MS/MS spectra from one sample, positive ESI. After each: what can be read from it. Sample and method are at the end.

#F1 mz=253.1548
72.044|184[C3H6NO+ (C10H15NO2 lost)] 154.086|328[C8H12NO2+ (C5H9NO lost)] 180.102|233[C10H14NO2+ (C3H7NO lost)] 208.097|1000[C11H14NO3+ (C2H7N lost)] 253.155|72[precursor]
Call: Likely formula C13H20N2O3 ([M+H]+, ion C13H21N2O3+). Confidence 0.76. Retention time: 3.6 min.
Chance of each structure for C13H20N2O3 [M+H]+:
  COc1ccc(OC(=O)N(C)C)c(CN(C)C)c1 (6%)
  COc1ccc(CN(C)C)c(OC(=O)N(C)C)c1 (4%)
  not listed (90%)

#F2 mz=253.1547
72.044|182[C3H6NO+ (C10H15NO2 lost)] 154.086|316[C8H12NO2+ (C5H9NO lost)] 180.102|245[C10H14NO2+ (C3H7NO lost)] 208.097|1000[C11H14NO3+ (C2H7N lost)] 253.155|70[precursor]
Call: Likely formula C13H20N2O3 ([M+H]+, ion C13H21N2O3+). Confidence 0.76. Retention time: 3.6 min.
Chance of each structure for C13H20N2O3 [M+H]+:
  COc1ccc(OC(=O)N(C)C)c(CN(C)C)c1 (6%)
  COc1ccc(CN(C)C)c(OC(=O)N(C)C)c1 (4%)
  not listed (90%)

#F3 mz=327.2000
89.059|1000[C4H9O2+ (piece *CCOCCO)] 107.070|96[C4H11O3+ (piece *OCCOCCO)] 133.086|532[C6H13O3+ (piece *CCOCCOCCO)] 153.069|63[C12H9+ (C2H22O8 lost)] 182.050|55 208.027|71 208.097|52 233.036|138 251.047|57 282.132|81 309.149|47
Call: [M+H]+ of C14H30O8: heptaethylene glycol, OCCOCCOCCOCCOCCOCCOCCO. Confidence 0.91. Retention time: 4.1 min.
Chance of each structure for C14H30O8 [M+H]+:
  heptaethylene glycol, OCCOCCOCCOCCOCCOCCOCCO (91%)
  not listed (9%)

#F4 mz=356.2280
87.044|99[C4H7O2+] 89.060|292[C4H9O2+] 103.039|421[C4H7O3+] 103.076|123[C5H11O2+] 117.054|1000[C5H9O3+] 133.087|160[C6H13O3+] 161.082|105[C7H13O4+ (C8H21NO4 lost)] 168.066|83[C8H10NO3+ (C7H24O5 lost)] 278.104|97 292.119|116 310.131|92 320.116|129 338.129|158 338.209|139
Call: Likely formula C15H30O8 ([M+NH4]+, ion C15H34NO8+). Confidence 0.96. Retention time: 4.0 min.

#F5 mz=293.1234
89.060|1000[C4H9O2+] 107.070|123[C4H11O3+ (C8H10O5 lost)] 143.034|246[C6H7O4+ (C6H14O4 lost)] 164.069|105 231.114|86 247.109|49 247.148|69 248.090|377 248.127|111 253.108|55 261.124|169 265.155|70 275.105|121 275.141|508
Call: Likely formula C12H20O8 ([M+H]+, ion C12H21O8+). Confidence 0.92. Retention time: 3.9 min.
Chance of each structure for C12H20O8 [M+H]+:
  bis[2-(2-hydroxyethoxy)ethyl] (Z)-but-2-enedioate, O=C(C=CC(=O)OCCOCCO)OCCOCCO (49%)
  bis(4,4-dihydroxybutyl) (Z)-but-2-enedioate, O=C(C=CC(=O)OCCCC(O)O)OCCCC(O)O (4%)
  not listed (47%)

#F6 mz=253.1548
72.044|209[C3H6NO+ (C10H15NO2 lost)] 154.086|75[C8H12NO2+ (C5H9NO lost)] 180.102|315[C10H14NO2+ (C3H7NO lost)] 208.097|1000[C11H14NO3+ (C2H7N lost)] 253.155|205[precursor]
Call: Likely formula C13H20N2O3 ([M+H]+, ion C13H21N2O3+). Confidence 0.76. Retention time: 3.9 min.
Chance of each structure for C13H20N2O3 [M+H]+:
  COc1ccc(OC(=O)N(C)C)c(CN(C)C)c1 (6%)
  COc1ccc(CN(C)C)c(OC(=O)N(C)C)c1 (4%)
  not listed (90%)

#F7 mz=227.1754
100.112|1000[C6H14N+ (C6H9NO2 lost)] 209.165|342[C12H21N2O+ (H2O lost)] 227.176|370[precursor]
Call: Composition C12H23N2O2+; not identified further. Confidence 1.00. Retention time: 3.6 min.

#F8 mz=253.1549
72.044|212[C3H6NO+ (C10H15NO2 lost)] 154.087|66[C8H12NO2+ (C5H9NO lost)] 180.102|317[C10H14NO2+ (C3H7NO lost)] 208.097|1000[C11H14NO3+ (C2H7N lost)] 253.155|197[precursor]
Call: Likely formula C13H20N2O3 ([M+H]+, ion C13H21N2O3+). Confidence 0.76. Retention time: 3.9 min.
Chance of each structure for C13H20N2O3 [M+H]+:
  COc1ccc(OC(=O)N(C)C)c(CN(C)C)c1 (6%)
  COc1ccc(CN(C)C)c(OC(=O)N(C)C)c1 (4%)
  not listed (90%)

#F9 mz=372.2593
87.044|104[C4H7O2+] 89.060|1000[C4H9O2+] 90.064|52 101.060|88[C5H9O2+] 103.039|135[C4H7O3+] 107.071|90[C4H11O3+] 117.055|311[C5H9O3+] 133.086|736[C6H13O3+] 161.081|52[C7H13O4+] 177.113|80[C8H17O4+ (C8H21NO4 lost)] 291.125|49 308.118|60 337.132|48 354.150|72
Call: Likely formula C16H34O8 ([M+NH4]+, ion C16H38NO8+). Confidence 0.91. Retention time: 4.0 min.

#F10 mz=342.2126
87.044|321[C4H7O2+] 89.060|590[C4H9O2+] 103.039|1000[C4H7O3+] 103.075|99[C5H11O2+] 117.055|530[C5H9O3+] 123.078|99 131.070|335[C6H11O3+] 133.086|432[C6H13O3+] 147.064|117[C6H11O4+ (C8H21NO4 lost)] 175.097|166[C8H15O4+ (C6H17NO4 lost)] 177.111|121[C8H17O4+ (C6H15NO4 lost)] 296.096|143 314.107|389 324.108|109
Call: Likely formula C14H28O8 ([M+NH4]+, ion C14H32NO8+). Confidence 0.95. Retention time: 3.9 min.

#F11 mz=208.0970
72.044|1000[C3H6NO+ (C8H8O2 lost)] 154.086|331[C8H12NO2+ (C3H2O lost)] 180.102|183[C10H14NO2+ (CO lost)] 208.097|735[precursor]
Call: Composition C11H14NO3+; not identified further. Confidence 1.00. Retention time: 3.8 min.

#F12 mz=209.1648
82.065|42[C5H8N+ (C7H13NO lost)] 83.085|106[C6H11+ (C6H10N2O lost)] 100.112|560[C6H14N+ (C6H7NO lost)] 110.060|47[C6H8NO+ (C6H13N lost)] 127.087|71[C6H11N2O+ (C6H10 lost)] 128.071|91 139.087|164[C7H11N2O+ (C5H10 lost)] 209.165|1000[precursor]
Call: Composition C12H21N2O+; not identified further. Confidence 1.00. Retention time: 3.5 min.

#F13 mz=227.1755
100.112|1000[C6H14N+ (C6H9NO2 lost)] 209.165|297[C12H21N2O+ (H2O lost)] 227.176|306[precursor]
Call: Composition C12H23N2O2+; not identified further. Confidence 1.00. Retention time: 3.6 min.

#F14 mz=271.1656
72.044|91[C3H6NO+ (C10H17NO3 lost)] 108.044|140[C6H6NO+ (C7H17NO3 lost)] 114.055|60[C5H8NO2+ (C8H15NO2 lost)] 115.039|133[C5H7O3+ (C8H16N2O lost)] 130.086|737[C6H12NO2+ (C7H11NO2 lost)] 139.039|356[C7H7O3+ (C6H16N2O lost)] 142.086|1000[C7H12NO2+ (C6H11NO2 lost)] 154.087|108[C8H12NO2+ (C5H11NO2 lost)] 156.012|459 156.066|212[C7H10NO3+ (C6H13NO lost)] 181.050|788 184.097|481[C9H14NO3+ (C4H9NO lost)] 208.097|377[C11H14NO3+ (C2H9NO lost)] 226.108|763[C11H16NO4+ (C2H7N lost)]
Call: Composition C13H23N2O4+; not identified further. Confidence 0.95. Retention time: 3.7 min.
Chance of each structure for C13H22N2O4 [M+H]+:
  2,4-diacetyl-N,N'-diethylpentanediamide, CCNC(=O)C(CC(C(C)=O)C(=O)NCC)C(C)=O (6%)
  CN(C)C(=O)CC(=O)CCCC(=O)CC(=O)N(C)C (in silico) (6%)
  not listed (88%)

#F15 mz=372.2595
89.060|1000[C4H9O2+] 101.060|125[C5H9O2+] 103.039|103[C4H7O3+] 107.070|97[C4H11O3+] 117.055|334[C5H9O3+] 122.071|47 133.086|746[C6H13O3+] 177.113|86[C8H17O4+ (C8H21NO4 lost)] 337.127|55 354.150|74
Call: Likely formula C16H34O8 ([M+NH4]+, ion C16H38NO8+). Confidence 0.90. Retention time: 4.0 min.

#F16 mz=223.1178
59.049|143[C3H7O+ (C6H12O5 lost)] 87.044|63[C4H7O2+ (C5H12O4 lost)] 89.060|77[C4H9O2+ (C5H10O4 lost)] 117.055|1000[C5H9O3+ (C4H10O3 lost)] 135.081|53 149.096|52 163.075|59 163.112|112 177.091|59 195.080|51 205.061|96 205.098|85 205.122|55 217.065|48
Call: Likely formula C9H18O6 ([M+H]+, ion C9H19O6+). Class: Carboxylic acids and derivatives. Confidence 0.96. Retention time: 3.5 min.
Chance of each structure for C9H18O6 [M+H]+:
  2-[2-(2-hydroxyethoxy)ethoxy]ethyl 2-methoxyacetate, COCC(=O)OCCOCCOCCO (18%)
  methyl 2-[2-[2-(2-hydroxyethoxy)ethoxy]ethoxy]acetate, COC(=O)COCCOCCOCCO (11%)
  not listed (71%)

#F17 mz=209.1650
82.065|46[C5H8N+ (C7H13NO lost)] 83.085|112[C6H11+ (C6H10N2O lost)] 100.112|539[C6H14N+ (C6H7NO lost)] 110.060|37[C6H8NO+ (C6H13N lost)] 127.087|80[C6H11N2O+ (C6H10 lost)] 128.071|92 139.087|164[C7H11N2O+ (C5H10 lost)] 209.165|1000[precursor]
Call: Composition C12H21N2O+; not identified further. Confidence 1.00. Retention time: 3.5 min.

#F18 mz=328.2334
89.060|1000[C4H9O2+] 103.039|73[C4H7O3+] 107.070|74[C4H11O3+] 117.055|496[C5H9O3+] 123.080|47[C8H11O+] 133.086|793[C6H13O3+ (C8H21NO4 lost)] 177.112|118[C8H17O4+ (C6H17NO3 lost)] 195.124|42 233.038|41 239.149|49[C10H23O6+ (C4H11NO lost)] 283.176|125[C12H27O7+ (C2H7N lost)]
Call: Likely formula C14H30O7 ([M+NH4]+, ion C14H34NO7+). Confidence 0.91. Retention time: 3.7 min.
Chance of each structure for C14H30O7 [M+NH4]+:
  CCOCCOCCOCCOCCOCCOCCO (48%)
  CCC(O)COCCOCCOCCOCCOCCO (3%)
  not listed (49%)

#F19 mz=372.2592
59.049|52[C3H7O+] 87.044|77[C4H7O2+] 89.060|1000[C4H9O2+] 90.063|51 101.060|83[C5H9O2+] 103.039|110[C4H7O3+] 107.071|86[C4H11O3+] 117.054|499[C5H9O3+] 122.072|42 133.086|748[C6H13O3+] 177.112|125[C8H17O4+ (C8H21NO4 lost)] 248.093|48 283.174|41[C12H27O7+ (C4H11NO lost)] 319.118|52
Call: Likely formula C16H34O8 ([M+NH4]+, ion C16H38NO8+). Confidence 0.91. Retention time: 4.1 min.

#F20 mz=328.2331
89.060|1000[C4H9O2+] 103.039|53[C4H7O3+] 107.070|94[C4H11O3+] 117.055|380[C5H9O3+] 123.079|49 133.086|783[C6H13O3+ (C8H21NO4 lost)] 177.112|162[C8H17O4+ (C6H17NO3 lost)] 195.122|43[C8H19O5+ (C6H15NO2 lost)] 239.149|46[C10H23O6+ (C4H11NO lost)] 283.176|152[C12H27O7+ (C2H7N lost)]
Call: Likely formula C14H30O7 ([M+NH4]+, ion C14H34NO7+). Confidence 0.91. Retention time: 3.8 min.
Chance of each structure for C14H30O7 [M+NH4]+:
  CCOCCOCCOCCOCCOCCOCCO (48%)
  CCC(O)COCCOCCOCCOCCOCCO (3%)
  not listed (49%)

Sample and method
Source given for the study: environmental samples
MS platform: Q Exactive
Preparation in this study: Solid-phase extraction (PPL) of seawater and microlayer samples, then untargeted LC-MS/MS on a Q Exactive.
Material: total organic matter
Setting: seaspray mesocosm
Extract: solid-phase extraction (PPL)
Dataset: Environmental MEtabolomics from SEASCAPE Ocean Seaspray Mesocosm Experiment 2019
